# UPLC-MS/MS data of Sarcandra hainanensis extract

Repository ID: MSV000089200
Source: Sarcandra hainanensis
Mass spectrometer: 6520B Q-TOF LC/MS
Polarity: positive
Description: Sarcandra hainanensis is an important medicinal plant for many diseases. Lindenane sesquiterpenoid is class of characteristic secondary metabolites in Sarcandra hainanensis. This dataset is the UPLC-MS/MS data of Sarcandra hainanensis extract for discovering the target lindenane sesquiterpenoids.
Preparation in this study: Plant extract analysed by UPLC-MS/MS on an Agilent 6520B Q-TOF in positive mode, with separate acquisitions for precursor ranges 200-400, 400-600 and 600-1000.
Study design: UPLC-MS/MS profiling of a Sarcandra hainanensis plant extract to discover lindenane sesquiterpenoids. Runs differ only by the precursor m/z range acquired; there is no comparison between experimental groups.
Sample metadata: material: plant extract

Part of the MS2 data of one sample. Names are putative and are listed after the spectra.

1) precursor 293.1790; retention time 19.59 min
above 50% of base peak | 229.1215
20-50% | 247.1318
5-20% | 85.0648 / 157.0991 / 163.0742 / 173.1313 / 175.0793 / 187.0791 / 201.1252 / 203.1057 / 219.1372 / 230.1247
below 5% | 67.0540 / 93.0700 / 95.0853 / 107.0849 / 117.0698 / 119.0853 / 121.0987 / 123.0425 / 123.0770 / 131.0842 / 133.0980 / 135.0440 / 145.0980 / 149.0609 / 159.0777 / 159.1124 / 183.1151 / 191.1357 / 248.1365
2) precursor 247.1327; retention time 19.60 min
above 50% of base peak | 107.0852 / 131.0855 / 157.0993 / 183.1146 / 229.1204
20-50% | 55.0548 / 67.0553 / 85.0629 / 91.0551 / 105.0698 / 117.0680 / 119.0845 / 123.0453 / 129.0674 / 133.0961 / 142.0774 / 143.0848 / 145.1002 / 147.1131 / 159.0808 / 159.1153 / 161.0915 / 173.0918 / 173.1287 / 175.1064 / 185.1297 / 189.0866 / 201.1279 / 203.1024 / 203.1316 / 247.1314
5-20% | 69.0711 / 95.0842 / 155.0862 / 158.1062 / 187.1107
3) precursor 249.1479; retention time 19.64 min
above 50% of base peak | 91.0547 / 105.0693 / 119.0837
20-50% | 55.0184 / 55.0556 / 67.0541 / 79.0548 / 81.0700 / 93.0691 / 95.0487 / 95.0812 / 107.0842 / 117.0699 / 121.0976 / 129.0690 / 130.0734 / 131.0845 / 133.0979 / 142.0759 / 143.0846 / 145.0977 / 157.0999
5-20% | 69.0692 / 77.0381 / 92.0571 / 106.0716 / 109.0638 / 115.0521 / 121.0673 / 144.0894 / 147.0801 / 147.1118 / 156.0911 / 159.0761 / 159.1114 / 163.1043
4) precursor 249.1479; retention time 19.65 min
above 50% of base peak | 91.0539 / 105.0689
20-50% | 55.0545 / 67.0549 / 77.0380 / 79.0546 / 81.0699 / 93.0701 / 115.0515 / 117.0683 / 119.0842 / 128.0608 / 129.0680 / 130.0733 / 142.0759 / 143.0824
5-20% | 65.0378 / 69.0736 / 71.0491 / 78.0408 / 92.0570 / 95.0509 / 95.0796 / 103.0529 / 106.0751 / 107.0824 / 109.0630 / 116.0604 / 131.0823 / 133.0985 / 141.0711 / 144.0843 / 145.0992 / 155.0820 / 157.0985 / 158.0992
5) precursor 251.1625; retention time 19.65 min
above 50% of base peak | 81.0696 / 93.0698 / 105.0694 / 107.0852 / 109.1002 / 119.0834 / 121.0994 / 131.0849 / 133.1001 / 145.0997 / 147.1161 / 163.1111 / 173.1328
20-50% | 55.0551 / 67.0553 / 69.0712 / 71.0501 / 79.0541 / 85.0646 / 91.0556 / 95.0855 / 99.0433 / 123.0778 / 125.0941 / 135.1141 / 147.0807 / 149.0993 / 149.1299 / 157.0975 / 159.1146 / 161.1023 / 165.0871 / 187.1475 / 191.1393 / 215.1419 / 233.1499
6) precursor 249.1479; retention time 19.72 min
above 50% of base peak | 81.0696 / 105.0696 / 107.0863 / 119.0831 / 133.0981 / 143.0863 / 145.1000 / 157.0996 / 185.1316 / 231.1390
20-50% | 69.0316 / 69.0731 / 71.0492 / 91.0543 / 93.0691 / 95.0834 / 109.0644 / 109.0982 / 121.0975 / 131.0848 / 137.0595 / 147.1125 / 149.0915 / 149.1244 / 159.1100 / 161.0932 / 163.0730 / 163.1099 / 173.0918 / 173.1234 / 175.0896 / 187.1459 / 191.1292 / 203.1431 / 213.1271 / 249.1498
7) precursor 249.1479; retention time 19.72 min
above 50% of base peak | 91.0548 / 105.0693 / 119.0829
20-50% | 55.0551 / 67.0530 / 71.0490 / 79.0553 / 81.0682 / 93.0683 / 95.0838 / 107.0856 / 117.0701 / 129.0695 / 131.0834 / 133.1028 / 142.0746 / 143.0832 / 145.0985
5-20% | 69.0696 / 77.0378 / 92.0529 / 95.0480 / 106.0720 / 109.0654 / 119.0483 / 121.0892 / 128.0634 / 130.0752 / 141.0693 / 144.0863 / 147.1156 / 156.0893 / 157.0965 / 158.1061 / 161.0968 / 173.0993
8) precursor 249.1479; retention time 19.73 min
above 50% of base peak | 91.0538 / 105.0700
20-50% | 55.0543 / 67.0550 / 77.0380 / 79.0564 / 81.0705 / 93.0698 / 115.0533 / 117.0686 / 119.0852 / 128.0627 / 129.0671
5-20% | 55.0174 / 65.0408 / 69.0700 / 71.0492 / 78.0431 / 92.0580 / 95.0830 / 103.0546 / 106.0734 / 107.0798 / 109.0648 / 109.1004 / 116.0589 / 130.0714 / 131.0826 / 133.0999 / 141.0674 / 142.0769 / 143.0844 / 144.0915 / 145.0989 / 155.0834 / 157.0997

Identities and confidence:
1 (293.1790): No confident match or formula.
2 (247.1327): The ion is C15H19O3+. Estimated probability 1.00. Co-elutes with 1, which gives this ion as a fragment: possibly formed in the source.
Peak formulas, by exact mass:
  247.1314: C15H19O3+ precursor
  229.1204: C15H17O2+ (H2O lost)
  201.1279: C14H17O+ (CH2O2 lost)
  187.1107: C13H15O+ (C2H4O2 lost)
  183.1146: C14H15+ (CH2O2 + H2O lost)
  159.1153: C12H15+ (C3H4O3 lost)
  159.0808: C11H11O+ (C4H8O2 lost)
  157.0993: C12H13+ (C3H6O3 lost)
  155.0862: C12H11+ (C3H8O3 lost)
  143.0848: C11H11+
  119.0845: C9H11+
  117.0680: C9H9+
  107.0852: C8H11+
  105.0698: C8H9+
  95.0842: C7H11+
  91.0551: C7H7+
  85.0629: C5H9O+
  67.0553: C5H7+
  55.0548: C4H7+
3 (249.1479): Likely formula C15H20O3 ([M+H]+, ion C15H21O3+). Class: Prenol lipids. Estimated probability 0.93.
Peak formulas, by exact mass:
  157.0999: C12H13+ (C3H8O3 lost)
  147.0801: C10H11O+
  143.0846: C11H11+
  119.0837: C9H11+
  117.0699: C9H9+
  109.0638: C7H9O+
  107.0842: C8H11+
  105.0693: C8H9+
  95.0487: C6H7O+
  93.0691: C7H9+
  91.0547: C7H7+
  81.0700: C6H9+
  79.0548: C6H7+
  77.0381: C6H5+
  69.0692: C5H9+
  67.0541: C5H7+
  55.0184: C3H3O+
4 (249.1479): Likely formula C15H20O3 ([M+H]+, ion C15H21O3+). Class: Prenol lipids.
Peak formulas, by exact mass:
  119.0842: C9H11+
  117.0683: C9H9+
  109.0630: C7H9O+
  105.0689: C8H9+
  103.0529: C8H7+
  93.0701: C7H9+
  91.0539: C7H7+
  81.0699: C6H9+
  79.0546: C6H7+
  77.0380: C6H5+
  71.0491: C4H7O+
  67.0549: C5H7+
  65.0378: C5H5+
  55.0545: C4H7+
5 (251.1625): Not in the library, but it fragments like 7alpha-Hydroxydehydrocostus lactone (C=C1CCC2(O)C(=C)C(=O)OC2C2C(=C)CCC12) offset by +4.0313 = +H4. Formula C15H22O3, [M+H]+. Reads as four more hydrogens. The link is tentative.
Peak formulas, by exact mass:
  215.1419: C15H19O+ (2 H2O lost)
  187.1475: C14H19+ (CH2O2 + H2O lost)
  173.1328: C13H17+ (C2H6O3 lost)
  163.1111: C11H15O+ (C4H8O2 lost)
  159.1146: C12H15+ (C3H8O3 lost)
  147.1161: C11H15+
  147.0807: C10H11O+
  125.0941: C8H13O+
  109.1002: C8H13+
  107.0852: C8H11+
  105.0694: C8H9+
  95.0855: C7H11+
  93.0698: C7H9+
  81.0696: C6H9+
  79.0541: C6H7+
  67.0553: C5H7+
  55.0551: C4H7+
6 (249.1479): The ion is C15H21O3+. Class: Prenol lipids.
Peak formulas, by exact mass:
  249.1498: C15H21O3+ precursor
  231.1390: C15H19O2+ (H2O lost)
  213.1271: C15H17O+ (2 H2O lost)
  203.1431: C14H19O+ (CH2O2 lost)
  187.1459: C14H19+ (CH2O3 lost)
  185.1316: C14H17+ (CH2O2 + H2O lost)
  163.1099: C11H15O+ (C4H6O2 lost)
  163.0730: C10H11O2+ (C5H10O lost)
  157.0996: C12H13+ (C3H8O3 lost)
  143.0863: C11H11+
  137.0595: C8H9O2+
  109.0644: C7H9O+
  107.0863: C8H11+
  105.0696: C8H9+
  93.0691: C7H9+
  91.0543: C7H7+
  81.0696: C6H9+
  71.0492: C4H7O+
Possible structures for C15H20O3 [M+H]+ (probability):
  0.07 parthenolide, C=C1C(=O)OC2C1CCC(C)=CCCC1(C)OC21
  0.04 C=C1C(=O)OC2CC3(C)OC4(C)CCC3C4CC12
  0.89 none of these
7 (249.1479): Likely formula C15H20O3 ([M+H]+, ion C15H21O3+). Class: Prenol lipids. Estimated probability 0.93.
Peak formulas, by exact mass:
  161.0968: C11H13O+ (C4H8O2 lost)
  147.1156: C11H15+
  119.0483: C8H7O+
  117.0701: C9H9+
  109.0654: C7H9O+
  107.0856: C8H11+
  105.0693: C8H9+
  95.0838: C7H11+
  95.0480: C6H7O+
  93.0683: C7H9+
  91.0548: C7H7+
  81.0682: C6H9+
  79.0553: C6H7+
  77.0378: C6H5+
  71.0490: C4H7O+
  69.0696: C5H9+
  67.0530: C5H7+
  55.0551: C4H7+
8 (249.1479): Likely formula C15H20O3 ([M+H]+, ion C15H21O3+). Estimated probability 0.95.
Peak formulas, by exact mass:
  157.0997: C12H13+ (C3H8O3 lost)
  155.0834: C12H11+ (C3H10O3 lost)
  143.0844: C11H11+
  119.0852: C9H11+
  117.0686: C9H9+
  115.0533: C9H7+
  109.1004: C8H13+
  109.0648: C7H9O+
  105.0700: C8H9+
  103.0546: C8H7+
  93.0698: C7H9+
  91.0538: C7H7+
  81.0705: C6H9+
  77.0380: C6H5+
  71.0492: C4H7O+
  69.0700: C5H9+
  67.0550: C5H7+
  55.0543: C4H7+
  55.0174: C3H3O+
